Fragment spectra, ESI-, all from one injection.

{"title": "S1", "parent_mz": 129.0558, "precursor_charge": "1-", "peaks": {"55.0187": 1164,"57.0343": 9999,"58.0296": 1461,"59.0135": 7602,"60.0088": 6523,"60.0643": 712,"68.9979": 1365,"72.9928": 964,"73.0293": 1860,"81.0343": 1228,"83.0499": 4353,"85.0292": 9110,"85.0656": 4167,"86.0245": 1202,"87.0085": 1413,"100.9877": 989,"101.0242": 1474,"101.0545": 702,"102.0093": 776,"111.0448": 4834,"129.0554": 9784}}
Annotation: Ion formula C6H9O3-; adduct and structure open. Retention time: 0.5 min. CE 35.

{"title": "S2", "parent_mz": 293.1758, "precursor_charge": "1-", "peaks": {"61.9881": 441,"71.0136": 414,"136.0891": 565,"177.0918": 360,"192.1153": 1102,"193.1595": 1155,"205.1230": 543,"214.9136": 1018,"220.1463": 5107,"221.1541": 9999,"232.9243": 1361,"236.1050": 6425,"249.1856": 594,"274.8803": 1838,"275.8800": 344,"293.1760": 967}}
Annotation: Ion C17H25O4-, likely [M-H]- of C17H26O4; structure open. Retention time: 1.4 min. CE 35.
Possible structures for C17H26O4 [M-H]- (probability): CC(C)(C)C1=CC(O)(CCC(=O)O)C=C(C(C)(C)C)C1=O, p=30%; 2-(3,5-ditert-butyl-4-hydroxyphenoxy)propanoic acid, CC(Oc1cc(C(C)(C)C)c(O)c(C(C)(C)C)c1)C(=O)O, p=4%; CCOC(=O)C1=CC(O)(C(C)(C)C)C(=O)C(C(C)(C)C)=C1, p=3%; not listed, p=63%

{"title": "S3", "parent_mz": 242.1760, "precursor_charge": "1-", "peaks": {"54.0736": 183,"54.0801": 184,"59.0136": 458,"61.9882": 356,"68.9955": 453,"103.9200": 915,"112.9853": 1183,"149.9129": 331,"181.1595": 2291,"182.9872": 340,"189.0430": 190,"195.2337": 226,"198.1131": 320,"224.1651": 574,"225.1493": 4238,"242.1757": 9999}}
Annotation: Peaks explained: 225.1493 C13H21O3-, 224.1651 C13H22NO2-, 181.1595 C12H21O-, 59.0136 C2H3O2-. Ion C13H24NO3-, likely [M-H]- of C13H25NO3; structure open. Likely class: Fatty Acyls. Retention time: 1.5 min. CE 35.
Possible structures for C13H25NO3 [M-H]- (probability): 13-amino-13-oxotridecanoic acid, NC(=O)CCCCCCCCCCCC(=O)O (in silico), p=19%; not listed, p=81%

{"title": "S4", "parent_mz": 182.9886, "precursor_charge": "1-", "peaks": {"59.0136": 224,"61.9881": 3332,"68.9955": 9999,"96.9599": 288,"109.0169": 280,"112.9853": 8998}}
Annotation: Fragments: 112.9853 C2F3O2-, 68.9955 CF3-. Ion formula C3HF6O2-; adduct and structure open. Likely class: Organooxygen compounds. Retention time: 1.5 min. CE 35.

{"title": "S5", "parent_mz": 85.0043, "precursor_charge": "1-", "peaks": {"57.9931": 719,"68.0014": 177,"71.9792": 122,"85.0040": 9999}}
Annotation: Ion C2HN2O2-, likely [M-H]- of C2H2N2O2; structure open. Retention time: 1.6 min. CE 35.

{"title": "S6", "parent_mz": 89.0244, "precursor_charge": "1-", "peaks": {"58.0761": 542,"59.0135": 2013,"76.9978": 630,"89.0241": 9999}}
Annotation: Ion C3H5O3-, likely [M-H]- of C3H6O3; structure open. Retention time: 4.2 min. CE 35.
Possible structures for C3H6O3 [M-H]- (probability): 3-hydroxypropionic acid, O=C(O)CCO, p=36%; Methoxyacetic acid, COCC(=O)O, p=10%; 2-methyloxirane-2,3-diol, CC1(O)OC1O, p=8%; not listed, p=46%

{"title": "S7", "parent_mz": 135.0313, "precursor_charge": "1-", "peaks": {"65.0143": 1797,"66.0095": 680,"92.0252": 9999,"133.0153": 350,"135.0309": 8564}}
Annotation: Main product ions: 92.0252 C4H2N3-, 65.0143 C3HN2-. Ion formula C5H3N4O-; adduct and structure open. Retention time: 4.6 min. CE 35.

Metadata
Sample origin: Homo sapiens
Mass spectrometer: Thermo Orbitrap Fusion Lumos Tribrid
This injection: method: HILIC negative mode; clinical group: leukemia; material: pre-infusion CD19 CAR-T cells; outcome: Short term responders; sample source: CAR-T cells
Study: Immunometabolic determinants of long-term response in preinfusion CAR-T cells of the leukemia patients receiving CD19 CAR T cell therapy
